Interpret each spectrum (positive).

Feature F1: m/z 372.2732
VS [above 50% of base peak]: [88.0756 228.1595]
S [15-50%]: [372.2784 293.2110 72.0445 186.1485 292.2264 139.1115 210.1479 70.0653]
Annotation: Ion formula probably C20H38NO5+. This ion alone may not settle the call. Elutes at 227 s.
Peaks: m/z 372.2784 precursor; m/z 293.2110 C18H29O3+ (C2H9NO2 lost); m/z 292.2264 C18H30NO2+ (C2H8O3 lost); m/z 228.1595 C12H22NO3+ (C8H16O2 lost); m/z 210.1479 C12H20NO2+ (C8H18O3 lost); m/z 186.1485 C10H20NO2+ (C10H18O3 lost); m/z 139.1115 C9H15O+; m/z 88.0756 C4H10NO+; m/z 72.0445 C3H6NO+; m/z 70.0653 C4H8N+

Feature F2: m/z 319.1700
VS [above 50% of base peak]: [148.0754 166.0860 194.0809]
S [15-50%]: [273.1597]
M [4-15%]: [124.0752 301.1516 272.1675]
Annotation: No confident match or formula. Elutes at 218 s.

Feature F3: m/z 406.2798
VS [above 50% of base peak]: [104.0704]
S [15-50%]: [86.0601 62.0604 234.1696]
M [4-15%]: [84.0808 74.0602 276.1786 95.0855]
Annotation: Ion formula probably C20H40NO7+. This ion alone may not settle the call. Elutes at 206 s.
Peaks: m/z 234.1696 C11H24NO4+ (C9H16O3 lost); m/z 95.0855 C7H11+

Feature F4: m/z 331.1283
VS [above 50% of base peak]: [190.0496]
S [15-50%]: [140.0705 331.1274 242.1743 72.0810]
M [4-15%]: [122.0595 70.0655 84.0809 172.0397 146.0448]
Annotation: Formula only (level 4): C17H18N2O5, [M+H]+. Elutes at 135 s.
Peaks: m/z 331.1274 precursor; m/z 190.0496 C10H8NO3+ (C7H11NO2 lost); m/z 172.0397 C10H6NO2+ (C7H13NO3 lost); m/z 146.0448 C5H8NO4+ (C12H11NO lost); m/z 140.0705 C7H10NO2+ (C10H9NO3 lost); m/z 122.0595 C7H8NO+; m/z 84.0809 C5H10N+; m/z 72.0810 C4H10N+; m/z 70.0655 C4H8N+

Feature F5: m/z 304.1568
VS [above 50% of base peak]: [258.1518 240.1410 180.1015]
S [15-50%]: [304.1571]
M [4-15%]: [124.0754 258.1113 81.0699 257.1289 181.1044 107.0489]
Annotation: Formula only (level 4): C14H25NO4S, [M+H]+. Elutes at 199 s.
Peaks: m/z 304.1571 precursor; m/z 258.1518 C13H24NO2S+ (CH2O2 lost); m/z 240.1410 C13H22NOS+ (CH2O2 + H2O lost); m/z 180.1015 C10H14NO2+ (C4H12O2S lost); m/z 124.0754 C7H10NO+ (C7H16O3S lost); m/z 107.0489 C7H7O+ (C7H19NO3S lost); m/z 81.0699 C6H9+

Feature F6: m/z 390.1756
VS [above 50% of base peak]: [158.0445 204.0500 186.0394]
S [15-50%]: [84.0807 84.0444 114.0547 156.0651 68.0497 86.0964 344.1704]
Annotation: Ion formula probably C17H28NO9+. Elutes at 135 s.
Peaks: m/z 344.1704 C16H26NO7+ (CH2O2 lost); m/z 204.0500 C7H10NO6+ (C10H18O3 lost); m/z 186.0394 C7H8NO5+; m/z 158.0445 C6H8NO4+; m/z 156.0651 C7H10NO3+; m/z 114.0547 C5H8NO2+; m/z 86.0964 C5H12N+; m/z 84.0807 C5H10N+; m/z 84.0444 C4H6NO+; m/z 68.0497 C4H6N+

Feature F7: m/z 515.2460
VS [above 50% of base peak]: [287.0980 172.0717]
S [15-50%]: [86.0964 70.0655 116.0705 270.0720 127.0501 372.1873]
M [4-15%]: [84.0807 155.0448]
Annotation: Likely formula C21H34N6O9 ([M+H]+, ion C21H35N6O9+). Elutes at 132 s.
Peaks: m/z 372.1873 C15H26N5O6+ (C6H9NO3 lost); m/z 287.0980 C10H15N4O6+; m/z 270.0720 C10H12N3O6+; m/z 172.0717 C6H10N3O3+; m/z 155.0448 C6H7N2O3+; m/z 127.0501 C5H7N2O2+; m/z 116.0705 C5H10NO2+; m/z 86.0964 C5H12N+; m/z 84.0807 C5H10N+; m/z 70.0655 C4H8N+

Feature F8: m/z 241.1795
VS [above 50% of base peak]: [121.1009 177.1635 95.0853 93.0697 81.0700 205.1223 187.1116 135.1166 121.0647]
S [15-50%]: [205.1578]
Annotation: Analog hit: 2-(7-hydroxy-6-methyloctyl)-2H-furan-5-one | CC(O)C(C)CCCCCC1C=CC(=O)O1 | [M+H]+ | delta +14.0157 | +CH2. 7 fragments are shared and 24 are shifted. Formula C14H24O3, [M+H]+. The formula is firmer than the structure. Elutes at 210 s.
Peaks: m/z 205.1578 C14H21O+ (2 H2O lost); m/z 177.1635 C13H21+ (CH2O2 + H2O lost); m/z 135.1166 C10H15+ (C4H10O3 lost); m/z 121.1009 C9H13+ (C5H12O3 lost); m/z 121.0647 C8H9O+ (C6H16O2 lost); m/z 95.0853 C7H11+ (C7H14O3 lost); m/z 93.0697 C7H9+ (C7H16O3 lost); m/z 81.0700 C6H9+ (C8H16O3 lost)

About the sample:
Source: Mus musculus
Instrument: Q Exactive
Study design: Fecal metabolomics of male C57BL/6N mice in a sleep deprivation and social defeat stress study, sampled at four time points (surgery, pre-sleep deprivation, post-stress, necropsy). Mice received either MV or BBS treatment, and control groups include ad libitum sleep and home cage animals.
Material: stool
Sleep: sleep deprivation
Strain: C57BL/6N
Time: pre sleep deprivation
Treatment: BBS (control)
Extract: methanol-water (1:1)
Latitude and longitude as deposited: 42.06 N, 87.67 W
Method: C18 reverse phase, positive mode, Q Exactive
Study: ONR Primary - Stool
Accession: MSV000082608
